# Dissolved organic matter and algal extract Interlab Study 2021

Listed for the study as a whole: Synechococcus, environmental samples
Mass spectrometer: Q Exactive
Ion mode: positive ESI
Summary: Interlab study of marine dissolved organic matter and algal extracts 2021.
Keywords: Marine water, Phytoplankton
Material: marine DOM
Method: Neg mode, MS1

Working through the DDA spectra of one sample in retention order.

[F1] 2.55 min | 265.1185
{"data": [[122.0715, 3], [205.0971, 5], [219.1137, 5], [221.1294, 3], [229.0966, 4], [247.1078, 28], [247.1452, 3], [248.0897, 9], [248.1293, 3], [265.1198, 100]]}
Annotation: The ion is C13H17N2O4+.
Peak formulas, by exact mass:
- m/z 205.0971 C11H13N2O2+
- m/z 219.1137 C12H15N2O2+
- m/z 221.1294 C12H17N2O2+
- m/z 247.1078 C13H15N2O3+
- m/z 265.1198 precursor

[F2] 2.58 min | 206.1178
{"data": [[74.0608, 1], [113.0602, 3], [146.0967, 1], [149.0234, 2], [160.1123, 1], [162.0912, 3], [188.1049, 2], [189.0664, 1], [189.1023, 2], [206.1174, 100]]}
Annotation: The ion is C12H16NO2+.
Peak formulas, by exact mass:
- m/z 74.0608 C3H8NO+
- m/z 113.0602 C6H9O2+
- m/z 146.0967 C10H12N+
- m/z 160.1123 C11H14N+
- m/z 162.0912 C10H12NO+
- m/z 206.1174 precursor

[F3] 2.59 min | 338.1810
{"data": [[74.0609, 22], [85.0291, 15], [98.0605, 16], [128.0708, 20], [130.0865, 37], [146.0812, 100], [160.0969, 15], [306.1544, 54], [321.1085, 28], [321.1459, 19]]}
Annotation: Ion C14H28NO8+, likely [M+H]+ of C14H27NO8; structure open. Class: Organooxygen compounds.
Peak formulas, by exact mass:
- m/z 74.0609 C3H8NO+
- m/z 85.0291 C4H5O2+
- m/z 98.0605 C5H8NO+
- m/z 128.0708 C6H10NO2+
- m/z 130.0865 C6H12NO2+
- m/z 146.0812 C6H12NO3+
- m/z 160.0969 C7H14NO3+

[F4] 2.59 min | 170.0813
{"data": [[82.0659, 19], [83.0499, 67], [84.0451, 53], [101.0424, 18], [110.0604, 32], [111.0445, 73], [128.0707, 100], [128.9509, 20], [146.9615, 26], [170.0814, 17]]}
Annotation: The ion is C8H12NO3+.
Peak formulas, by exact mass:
- m/z 82.0659 C5H8N+
- m/z 83.0499 C5H7O+
- m/z 84.0451 C4H6NO+
- m/z 110.0604 C6H8NO+
- m/z 111.0445 C6H7O2+
- m/z 128.0707 C6H10NO2+
- m/z 170.0814 precursor

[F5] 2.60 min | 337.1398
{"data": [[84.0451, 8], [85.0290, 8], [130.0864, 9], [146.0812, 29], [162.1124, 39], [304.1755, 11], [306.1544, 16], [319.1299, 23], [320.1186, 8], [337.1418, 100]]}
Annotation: The ion is C16H21N2O6+.
Peak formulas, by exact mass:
- m/z 84.0451 C4H6NO+
- m/z 85.0290 C4H5O2+
- m/z 130.0864 C6H12NO2+
- m/z 146.0812 C6H12NO3+
- m/z 162.1124 C7H16NO3+
- m/z 319.1299 C16H19N2O5+
- m/z 337.1418 precursor

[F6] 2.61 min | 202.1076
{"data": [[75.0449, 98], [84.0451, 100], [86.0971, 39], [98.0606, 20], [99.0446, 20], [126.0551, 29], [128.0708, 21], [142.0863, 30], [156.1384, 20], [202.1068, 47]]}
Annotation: The ion is C9H16NO4+.
Peak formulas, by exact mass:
- m/z 75.0449 C3H7O2+
- m/z 84.0451 C4H6NO+
- m/z 86.0971 C5H12N+
- m/z 98.0606 C5H8NO+
- m/z 99.0446 C5H7O2+
- m/z 126.0551 C6H8NO2+
- m/z 128.0708 C6H10NO2+
- m/z 142.0863 C7H12NO2+
- m/z 202.1068 precursor

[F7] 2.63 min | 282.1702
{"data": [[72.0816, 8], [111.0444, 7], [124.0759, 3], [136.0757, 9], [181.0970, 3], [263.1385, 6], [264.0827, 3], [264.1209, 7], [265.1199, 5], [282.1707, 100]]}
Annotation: The ion is C15H24NO4+.
Peak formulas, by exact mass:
- m/z 72.0816 C4H10N+
- m/z 111.0444 C6H7O2+
- m/z 124.0759 C7H10NO+
- m/z 136.0757 C8H10NO+
- m/z 282.1707 precursor

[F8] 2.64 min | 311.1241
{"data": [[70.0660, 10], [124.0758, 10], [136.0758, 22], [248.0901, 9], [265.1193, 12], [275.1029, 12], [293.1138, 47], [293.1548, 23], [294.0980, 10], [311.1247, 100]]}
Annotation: The ion is C14H19N2O6+.
Peak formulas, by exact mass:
- m/z 70.0660 C4H8N+
- m/z 124.0758 C7H10NO+
- m/z 136.0758 C8H10NO+
- m/z 265.1193 C13H17N2O4+
- m/z 275.1029 C14H15N2O4+
- m/z 293.1138 C14H17N2O5+
- m/z 294.0980 C14H16NO6+
- m/z 311.1247 precursor

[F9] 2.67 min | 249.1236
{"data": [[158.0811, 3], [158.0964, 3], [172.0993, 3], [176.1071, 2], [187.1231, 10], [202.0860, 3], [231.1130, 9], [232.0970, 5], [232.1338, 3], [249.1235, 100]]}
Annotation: The ion is C13H17N2O3+.
Peak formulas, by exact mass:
- m/z 158.0811 C7H12NO3+
- m/z 158.0964 C11H12N+
- m/z 172.0993 C11H12N2+•
- m/z 176.1071 C11H14NO+
- m/z 187.1231 C12H15N2+
- m/z 202.0860 C12H12NO2+
- m/z 231.1130 C13H15N2O2+
- m/z 232.0970 C13H14NO3+
- m/z 249.1235 precursor

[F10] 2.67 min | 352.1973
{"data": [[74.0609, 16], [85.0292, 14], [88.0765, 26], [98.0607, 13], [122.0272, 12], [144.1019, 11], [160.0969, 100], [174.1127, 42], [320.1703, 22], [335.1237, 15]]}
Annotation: Ion C15H30NO8+, likely [M+H]+ of C15H29NO8; structure open. Class: Organooxygen compounds.
Peak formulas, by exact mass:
- m/z 74.0609 C3H8NO+
- m/z 85.0292 C4H5O2+
- m/z 88.0765 C4H10NO+
- m/z 98.0607 C5H8NO+
- m/z 144.1019 C7H14NO2+
- m/z 160.0969 C7H14NO3+
- m/z 174.1127 C8H16NO3+
- m/z 320.1703 C14H26NO7+

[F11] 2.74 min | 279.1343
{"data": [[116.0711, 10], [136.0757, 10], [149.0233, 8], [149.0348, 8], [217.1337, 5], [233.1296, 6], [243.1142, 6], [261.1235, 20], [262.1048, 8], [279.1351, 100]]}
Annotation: The ion is C14H19N2O4+.
Peak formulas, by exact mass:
- m/z 116.0711 C5H10NO2+
- m/z 136.0757 C8H10NO+
- m/z 149.0233 C8H5O3+
- m/z 149.0348 C7H5N2O2+
- m/z 217.1337 C13H17N2O+
- m/z 233.1296 C13H17N2O2+
- m/z 243.1142 C14H15N2O2+
- m/z 261.1235 C14H17N2O3+
- m/z 279.1351 precursor

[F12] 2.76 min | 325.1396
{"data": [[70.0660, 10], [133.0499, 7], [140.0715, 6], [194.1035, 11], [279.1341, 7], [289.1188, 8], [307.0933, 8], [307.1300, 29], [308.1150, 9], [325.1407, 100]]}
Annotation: The ion is C15H21N2O6+.
Peak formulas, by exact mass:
- m/z 70.0660 C4H8N+
- m/z 133.0499 C5H9O4+
- m/z 140.0715 C7H10NO2+
- m/z 194.1035 C7H16NO5+
- m/z 279.1341 C14H19N2O4+
- m/z 289.1188 C15H17N2O4+
- m/z 307.1300 C15H19N2O5+
- m/z 308.1150 C15H18NO6+
- m/z 325.1407 precursor
Structure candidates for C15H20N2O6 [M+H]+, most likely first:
- NC(CCCCNC1=CC(=O)C(=O)C=C1CCC(=O)O)C(=O)O (6%)
- CC(C)CC(N=CC=C1C=C(C(=O)O)NC(C(=O)O)C1)C(=O)O (4%)
- none of these (90%)

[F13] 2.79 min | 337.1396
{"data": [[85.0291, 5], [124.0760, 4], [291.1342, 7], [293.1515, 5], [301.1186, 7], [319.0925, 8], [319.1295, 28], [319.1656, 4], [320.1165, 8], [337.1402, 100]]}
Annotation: Ion C16H21N2O6+, likely [M+H]+ of C16H20N2O6; structure open.
Peak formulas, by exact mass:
- m/z 85.0291 C4H5O2+
- m/z 124.0760 C7H10NO+
- m/z 291.1342 C15H19N2O4+
- m/z 293.1515 C15H21N2O4+
- m/z 301.1186 C16H17N2O4+
- m/z 319.1295 C16H19N2O5+
- m/z 337.1402 precursor

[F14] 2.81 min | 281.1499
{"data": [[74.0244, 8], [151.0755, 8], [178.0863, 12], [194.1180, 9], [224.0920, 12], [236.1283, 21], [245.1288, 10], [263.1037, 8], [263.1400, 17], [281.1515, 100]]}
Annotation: The ion is C14H21N2O4+.
Peak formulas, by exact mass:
- m/z 74.0244 C2H4NO2+
- m/z 151.0755 C9H11O2+
- m/z 178.0863 C10H12NO2+
- m/z 194.1180 C11H16NO2+
- m/z 224.0920 C11H14NO4+
- m/z 236.1283 C13H18NO3+
- m/z 245.1288 C14H17N2O2+
- m/z 263.1400 C14H19N2O3+
- m/z 281.1515 precursor

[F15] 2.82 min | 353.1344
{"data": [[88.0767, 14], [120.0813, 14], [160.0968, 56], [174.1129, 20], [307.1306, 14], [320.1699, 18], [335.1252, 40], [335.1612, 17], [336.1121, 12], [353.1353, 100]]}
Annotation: The ion is C16H21N2O7+.
Peak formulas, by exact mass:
- m/z 88.0767 C4H10NO+
- m/z 120.0813 C8H10N+
- m/z 160.0968 C7H14NO3+
- m/z 174.1129 C8H16NO3+
- m/z 307.1306 C15H19N2O5+
- m/z 335.1252 C16H19N2O6+
- m/z 353.1353 precursor

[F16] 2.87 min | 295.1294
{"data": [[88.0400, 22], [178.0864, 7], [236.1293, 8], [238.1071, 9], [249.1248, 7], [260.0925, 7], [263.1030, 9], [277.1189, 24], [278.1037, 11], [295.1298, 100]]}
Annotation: The ion is C14H19N2O5+.
Peak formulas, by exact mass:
- m/z 88.0400 C3H6NO2+
- m/z 178.0864 C10H12NO2+
- m/z 236.1293 C13H18NO3+
- m/z 249.1248 C13H17N2O3+
- m/z 260.0925 C14H14NO4+
- m/z 263.1030 C13H15N2O4+
- m/z 277.1189 C14H17N2O4+
- m/z 278.1037 C14H16NO5+
- m/z 295.1298 precursor

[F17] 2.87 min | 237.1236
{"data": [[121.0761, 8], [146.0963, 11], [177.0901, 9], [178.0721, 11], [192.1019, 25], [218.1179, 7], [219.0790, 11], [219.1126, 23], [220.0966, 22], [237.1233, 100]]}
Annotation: The ion is C12H17N2O3+.
Peak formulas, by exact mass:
- m/z 121.0761 C7H9N2+
- m/z 146.0963 C10H12N+
- m/z 192.1019 C11H14NO2+
- m/z 219.1126 C12H15N2O2+
- m/z 220.0966 C12H14NO3+
- m/z 237.1233 precursor

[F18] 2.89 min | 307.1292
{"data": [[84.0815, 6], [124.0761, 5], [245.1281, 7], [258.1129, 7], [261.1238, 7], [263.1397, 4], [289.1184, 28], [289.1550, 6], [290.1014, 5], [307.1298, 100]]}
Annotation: The ion is C15H19N2O5+.
Peak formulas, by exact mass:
- m/z 84.0815 C5H10N+
- m/z 124.0761 C7H10NO+
- m/z 261.1238 C14H17N2O3+
- m/z 263.1397 C14H19N2O3+
- m/z 289.1184 C15H17N2O4+
- m/z 307.1298 precursor

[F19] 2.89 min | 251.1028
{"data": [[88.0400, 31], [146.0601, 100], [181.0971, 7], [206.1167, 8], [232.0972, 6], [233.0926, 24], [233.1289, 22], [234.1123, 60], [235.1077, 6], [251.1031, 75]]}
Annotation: The ion is C12H15N2O4+.
Peak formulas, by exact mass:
- m/z 88.0400 C3H6NO2+
- m/z 146.0601 C9H8NO+
- m/z 181.0971 C9H13N2O2+
- m/z 233.0926 C12H13N2O3+
- m/z 251.1031 precursor

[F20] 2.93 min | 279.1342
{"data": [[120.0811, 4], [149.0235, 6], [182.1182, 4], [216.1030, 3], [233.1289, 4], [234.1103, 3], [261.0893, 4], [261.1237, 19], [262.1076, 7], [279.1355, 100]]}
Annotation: The ion is C14H19N2O4+.
Peak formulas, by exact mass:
- m/z 120.0811 C8H10N+
- m/z 149.0235 C8H5O3+
- m/z 182.1182 C10H16NO2+
- m/z 216.1030 C13H14NO2+
- m/z 233.1289 C13H17N2O2+
- m/z 261.1237 C14H17N2O3+
- m/z 262.1076 C14H16NO4+
- m/z 279.1355 precursor

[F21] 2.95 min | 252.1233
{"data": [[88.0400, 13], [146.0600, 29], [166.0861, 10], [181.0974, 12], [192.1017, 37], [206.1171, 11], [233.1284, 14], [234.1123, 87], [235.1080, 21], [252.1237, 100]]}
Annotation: Ion C13H18NO4+, likely [M+H]+ of C13H17NO4; structure open. Class: Carboxylic acids and derivatives.
Peak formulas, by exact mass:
- m/z 88.0400 C3H6NO2+
- m/z 146.0600 C9H8NO+
- m/z 166.0861 C9H12NO2+
- m/z 192.1017 C11H14NO2+
- m/z 234.1123 C13H16NO3+
- m/z 252.1237 precursor

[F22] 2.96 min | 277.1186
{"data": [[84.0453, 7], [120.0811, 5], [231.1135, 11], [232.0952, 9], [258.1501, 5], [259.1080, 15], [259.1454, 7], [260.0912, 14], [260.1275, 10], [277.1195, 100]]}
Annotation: The ion is C14H17N2O4+.
Peak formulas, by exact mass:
- m/z 84.0453 C4H6NO+
- m/z 120.0811 C8H10N+
- m/z 231.1135 C13H15N2O2+
- m/z 259.1080 C14H15N2O3+
- m/z 277.1195 precursor

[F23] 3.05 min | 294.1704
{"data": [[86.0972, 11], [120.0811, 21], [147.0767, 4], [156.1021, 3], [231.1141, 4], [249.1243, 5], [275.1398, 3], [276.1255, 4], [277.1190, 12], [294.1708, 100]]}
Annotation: The ion is C16H24NO4+.
Peak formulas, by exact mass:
- m/z 86.0972 C5H12N+
- m/z 120.0811 C8H10N+
- m/z 156.1021 C8H14NO2+
- m/z 294.1708 precursor

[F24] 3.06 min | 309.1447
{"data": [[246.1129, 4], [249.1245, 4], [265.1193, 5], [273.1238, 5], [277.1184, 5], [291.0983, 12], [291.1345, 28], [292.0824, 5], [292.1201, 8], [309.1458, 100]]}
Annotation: The ion is C15H21N2O5+.
Peak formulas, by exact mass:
- m/z 246.1129 C14H16NO3+
- m/z 249.1245 C13H17N2O3+
- m/z 265.1193 C13H17N2O4+
- m/z 273.1238 C15H17N2O3+
- m/z 277.1184 C14H17N2O4+
- m/z 291.1345 C15H19N2O4+
- m/z 309.1458 precursor

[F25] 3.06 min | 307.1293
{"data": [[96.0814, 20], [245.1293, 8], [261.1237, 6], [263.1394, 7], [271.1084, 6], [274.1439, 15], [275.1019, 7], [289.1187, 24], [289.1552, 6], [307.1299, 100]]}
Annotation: The ion is C15H19N2O5+.
Peak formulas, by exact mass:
- m/z 96.0814 C6H10N+
- m/z 245.1293 C14H17N2O2+
- m/z 261.1237 C14H17N2O3+
- m/z 263.1394 C14H19N2O3+
- m/z 271.1084 C15H15N2O3+
- m/z 289.1187 C15H17N2O4+
- m/z 307.1299 precursor

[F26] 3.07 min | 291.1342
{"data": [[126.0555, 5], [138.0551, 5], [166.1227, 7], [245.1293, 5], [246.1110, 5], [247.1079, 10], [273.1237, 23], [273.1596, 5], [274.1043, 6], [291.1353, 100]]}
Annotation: The ion is C15H19N2O4+.
Peak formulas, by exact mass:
- m/z 126.0555 C6H8NO2+
- m/z 138.0551 C7H8NO2+
- m/z 166.1227 C10H16NO+
- m/z 245.1293 C14H17N2O2+
- m/z 247.1079 C13H15N2O3+
- m/z 273.1237 C15H17N2O3+
- m/z 291.1353 precursor

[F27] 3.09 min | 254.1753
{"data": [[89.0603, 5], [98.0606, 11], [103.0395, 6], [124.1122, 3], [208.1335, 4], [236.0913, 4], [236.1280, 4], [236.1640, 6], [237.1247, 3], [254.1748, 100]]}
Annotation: The ion is C14H24NO3+.
Peak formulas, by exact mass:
- m/z 98.0606 C5H8NO+
- m/z 103.0395 C4H7O3+
- m/z 124.1122 C8H14N+
- m/z 208.1335 C12H18NO2+
- m/z 254.1748 precursor

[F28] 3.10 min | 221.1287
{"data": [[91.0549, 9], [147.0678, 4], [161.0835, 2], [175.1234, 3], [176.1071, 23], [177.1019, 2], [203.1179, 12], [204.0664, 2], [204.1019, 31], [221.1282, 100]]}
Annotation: The ion is C12H17N2O2+.
Peak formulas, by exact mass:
- m/z 91.0549 C7H7+
- m/z 147.0678 C9H9NO+•
- m/z 175.1234 C11H15N2+
- m/z 176.1071 C11H14NO+
- m/z 177.1019 C10H13N2O+
- m/z 203.1179 C12H15N2O+
- m/z 204.1019 C12H14NO2+
- m/z 221.1282 precursor

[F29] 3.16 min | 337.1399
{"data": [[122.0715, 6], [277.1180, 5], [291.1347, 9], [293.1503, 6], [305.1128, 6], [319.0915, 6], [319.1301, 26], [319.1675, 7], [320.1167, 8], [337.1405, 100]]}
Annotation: The ion is C16H21N2O6+.
Peak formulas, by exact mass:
- m/z 291.1347 C15H19N2O4+
- m/z 293.1503 C15H21N2O4+
- m/z 319.1301 C16H19N2O5+
- m/z 337.1405 precursor

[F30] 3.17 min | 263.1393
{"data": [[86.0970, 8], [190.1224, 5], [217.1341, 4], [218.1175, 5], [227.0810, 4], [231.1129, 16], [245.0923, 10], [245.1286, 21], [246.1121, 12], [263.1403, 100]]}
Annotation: The ion is C14H19N2O3+.
Peak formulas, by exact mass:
- m/z 86.0970 C5H12N+
- m/z 190.1224 C12H16NO+
- m/z 217.1341 C13H17N2O+
- m/z 218.1175 C13H16NO2+
- m/z 231.1129 C13H15N2O2+
- m/z 245.1286 C14H17N2O2+
- m/z 263.1403 precursor
